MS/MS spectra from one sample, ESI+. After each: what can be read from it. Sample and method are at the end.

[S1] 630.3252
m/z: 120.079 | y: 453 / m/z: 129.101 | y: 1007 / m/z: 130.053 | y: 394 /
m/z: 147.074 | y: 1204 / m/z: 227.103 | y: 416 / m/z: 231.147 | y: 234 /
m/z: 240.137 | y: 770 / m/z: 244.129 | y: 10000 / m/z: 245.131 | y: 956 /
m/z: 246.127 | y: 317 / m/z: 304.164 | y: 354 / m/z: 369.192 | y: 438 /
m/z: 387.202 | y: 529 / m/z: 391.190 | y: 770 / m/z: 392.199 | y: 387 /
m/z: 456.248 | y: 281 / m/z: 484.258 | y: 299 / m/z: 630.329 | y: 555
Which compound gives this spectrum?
Likely formula C30H43N7O8 ([M+H]+, ion C30H44N7O8+). (p = 0.93). RT = 2.2 min.
Ranked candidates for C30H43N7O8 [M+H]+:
- NCCCCC(NC(=O)C1CCC(=O)N1)C(=O)NC(Cc1ccccc1)C(=O)N1CCCC1C(=O)NC(CCC(N)=O)C(=O)O (in silico), p=23%
- something else, p=77%

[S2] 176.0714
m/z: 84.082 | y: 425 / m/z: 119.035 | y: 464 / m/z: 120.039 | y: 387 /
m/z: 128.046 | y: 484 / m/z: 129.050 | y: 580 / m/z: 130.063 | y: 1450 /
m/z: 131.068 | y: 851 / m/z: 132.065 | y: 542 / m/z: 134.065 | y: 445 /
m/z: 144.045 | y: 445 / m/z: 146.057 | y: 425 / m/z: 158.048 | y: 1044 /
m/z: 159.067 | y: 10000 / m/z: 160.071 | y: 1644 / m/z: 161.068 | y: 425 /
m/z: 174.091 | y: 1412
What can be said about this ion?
Likely formula C10H9NO2 ([M+H]+, ion C10H10NO2+). (p = 0.95). RT = 2.3 min.
Ranked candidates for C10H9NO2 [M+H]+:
- 6-Methoxyquinoline N-oxide, COc1ccc2c(ccc[n+]2[O-])c1, p=12%
- 2-hydroxy-3-methylisoquinolin-1-one, Cc1cc2ccccc2c(=O)n1O, p=4%
- Cc1cc(O)c2ccccc2[n+]1[O-] (in silico), p=3%
- 2-methyl-1-oxidoquinolin-1-ium-8-ol, Cc1ccc2cccc(O)c2[n+]1[O-], p=3%
- something else, p=78%
Fragment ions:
- 144.045 C9H6NO+

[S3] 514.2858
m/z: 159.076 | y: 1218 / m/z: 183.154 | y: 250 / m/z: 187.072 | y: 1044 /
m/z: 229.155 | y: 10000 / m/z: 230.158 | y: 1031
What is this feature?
Composition C23H40N5O8+; not identified further. (p = 0.99). RT = 2.4 min.
Fragment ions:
- 159.076 C6H11N2O3+
- 187.072 C7H11N2O4+
- 229.155 C11H21N2O3+

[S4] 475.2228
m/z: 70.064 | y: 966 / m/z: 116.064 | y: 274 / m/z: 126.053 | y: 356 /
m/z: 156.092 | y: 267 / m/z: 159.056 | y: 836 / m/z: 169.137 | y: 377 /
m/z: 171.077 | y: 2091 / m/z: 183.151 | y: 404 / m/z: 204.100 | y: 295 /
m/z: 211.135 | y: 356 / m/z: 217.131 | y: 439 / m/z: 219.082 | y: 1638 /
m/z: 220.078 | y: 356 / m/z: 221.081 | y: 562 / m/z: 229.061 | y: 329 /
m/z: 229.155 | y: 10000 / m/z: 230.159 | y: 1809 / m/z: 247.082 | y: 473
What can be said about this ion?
Composition C20H35N4O7S+; not identified further. (p = 1.00). RT = 2.4 min.
Fragment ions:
- 70.064 C4H8N+
- 159.056 C9H7N2O+
- 171.077 C7H11N2O3+
- 183.151 C10H19N2O+
- 229.155 C11H21N2O3+

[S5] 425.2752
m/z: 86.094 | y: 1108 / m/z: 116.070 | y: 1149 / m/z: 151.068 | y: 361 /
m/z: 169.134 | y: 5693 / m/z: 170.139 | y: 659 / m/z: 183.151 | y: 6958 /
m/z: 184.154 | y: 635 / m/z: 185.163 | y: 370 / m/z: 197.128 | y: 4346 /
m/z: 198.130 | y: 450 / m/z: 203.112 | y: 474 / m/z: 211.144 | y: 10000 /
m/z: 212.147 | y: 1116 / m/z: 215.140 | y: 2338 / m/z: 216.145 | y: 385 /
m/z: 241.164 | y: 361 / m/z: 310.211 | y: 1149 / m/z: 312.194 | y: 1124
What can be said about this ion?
Likely formula C21H36N4O5 ([M+H]+, ion C21H37N4O5+). (p = 0.97). RT = 2.4 min.
Ranked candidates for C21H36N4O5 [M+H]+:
- CC(C)CC(N)C(=O)N1CCCC1C(=O)NC(C(=O)N1CCCC1C(=O)O)C(C)C (in silico), p=14%
- CCC(C)C(N)C(=O)N1CCCC1C(=O)NC(C(=O)N1CCCC1C(=O)O)C(C)C (in silico), p=4%
- something else, p=82%
Fragment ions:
- 116.070 C5H10NO2+
- 169.134 C9H17N2O+
- 197.128 C10H17N2O2+
- 203.112 C7H15N4O3+
- 211.144 C11H19N2O2+
- 215.140 C10H19N2O3+
- 310.211 C16H28N3O3+

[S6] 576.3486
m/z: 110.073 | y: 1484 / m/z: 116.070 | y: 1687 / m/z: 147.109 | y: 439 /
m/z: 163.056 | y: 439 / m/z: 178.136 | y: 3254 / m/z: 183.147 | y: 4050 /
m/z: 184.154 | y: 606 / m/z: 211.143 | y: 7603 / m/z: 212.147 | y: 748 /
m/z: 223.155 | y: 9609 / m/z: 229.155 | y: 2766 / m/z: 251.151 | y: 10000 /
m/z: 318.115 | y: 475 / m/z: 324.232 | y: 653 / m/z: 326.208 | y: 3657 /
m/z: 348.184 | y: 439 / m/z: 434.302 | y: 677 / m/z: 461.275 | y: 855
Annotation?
Likely formula C28H45N7O6 ([M+H]+, ion C28H46N7O6+). (p = 0.94). RT = 2.6 min.
Ranked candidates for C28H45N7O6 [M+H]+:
- CC(C)CC(NC(=O)C1CCCN1C(=O)C(CC(C)C)NC(=O)C(N)Cc1cnc[nH]1)C(=O)N1CCCC1C(=O)O, p=30%
- CC(C)CC(N)C(=O)NC(Cc1cnc[nH]1)C(=O)N1CCCC1C(=O)NC(CC(C)C)C(=O)N1CCCC1C(=O)O (in silico), p=4%
- something else, p=66%
Fragment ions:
- 184.154 C8H18N5+
- 211.143 C11H19N2O2+
- 229.155 C11H21N2O3+
- 318.115 C9H16N7O6+
- 461.275 C24H37N4O5+

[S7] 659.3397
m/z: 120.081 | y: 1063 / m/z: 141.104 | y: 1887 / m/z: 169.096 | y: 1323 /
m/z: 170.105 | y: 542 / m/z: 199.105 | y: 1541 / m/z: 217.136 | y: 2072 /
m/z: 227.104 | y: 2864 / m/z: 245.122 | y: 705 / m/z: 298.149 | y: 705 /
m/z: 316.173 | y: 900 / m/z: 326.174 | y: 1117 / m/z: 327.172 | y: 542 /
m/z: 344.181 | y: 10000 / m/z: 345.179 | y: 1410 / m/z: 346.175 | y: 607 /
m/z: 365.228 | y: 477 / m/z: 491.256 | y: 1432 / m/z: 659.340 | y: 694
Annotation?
Likely formula C32H46N6O9 ([M+H]+, ion C32H47N6O9+). Likely class: Carboxylic acids and derivatives. (p = 0.93). RT = 2.7 min.
Ranked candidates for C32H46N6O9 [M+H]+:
- CC(N)C(=O)N1CCCC1C(=O)NC(Cc1ccccc1)C(=O)N1CCCC1C(=O)NC(CCC(=O)O)C(=O)NC(C(=O)O)C(C)C (in silico), p=22%
- something else, p=78%
Fragment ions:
- 120.081 C8H10N+
- 169.096 C8H13N2O2+
- 170.105 C6H12N5O+
- 199.105 C4H15N4O5+
- 217.136 C13H17N2O+
- 659.340 C32H47N6O9+ precursor

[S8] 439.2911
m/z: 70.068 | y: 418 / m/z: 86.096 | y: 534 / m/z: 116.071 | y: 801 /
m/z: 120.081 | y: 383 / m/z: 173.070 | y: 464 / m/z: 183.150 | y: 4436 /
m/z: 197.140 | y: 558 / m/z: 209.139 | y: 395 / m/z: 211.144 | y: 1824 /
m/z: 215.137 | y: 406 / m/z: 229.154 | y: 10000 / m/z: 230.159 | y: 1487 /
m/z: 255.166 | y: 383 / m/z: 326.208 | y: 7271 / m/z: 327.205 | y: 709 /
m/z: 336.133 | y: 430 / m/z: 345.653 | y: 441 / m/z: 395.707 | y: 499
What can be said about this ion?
Likely formula C22H38N4O5 ([M+H]+, ion C22H39N4O5+). (p = 0.95). RT = 2.8 min.
Ranked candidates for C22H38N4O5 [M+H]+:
- CC(C)CC(N)C(=O)N1CCCC1C(=O)N1CCCC1C(=O)NC(CC(C)C)C(=O)O, p=13%
- CCC(C)C(N)C(=O)N1CCCC1C(=O)N1CCCC1C(=O)NC(CC(C)C)C(=O)O (in silico), p=6%
- CCC(C)C(N)C(=O)N1CCCC1C(=O)N1CCCC1C(=O)NC(C(=O)O)C(C)CC (in silico), p=5%
- CCC(C)C(NC(=O)C1CCCN1C(=O)C1CCCN1C(=O)C(N)CC(C)C)C(=O)O (in silico), p=4%
- something else, p=72%
Fragment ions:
- 86.096 C5H12N+
- 116.071 C5H10NO2+
- 173.070 C10H9N2O+
- 183.150 C10H19N2O+
- 197.140 C9H17N4O+
- 211.144 C11H19N2O2+
- 215.137 C10H19N2O3+
- 229.154 C11H21N2O3+

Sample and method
Species: Pseudomonas aeruginosa
Mass spectrometer: microTOF LC
Sample: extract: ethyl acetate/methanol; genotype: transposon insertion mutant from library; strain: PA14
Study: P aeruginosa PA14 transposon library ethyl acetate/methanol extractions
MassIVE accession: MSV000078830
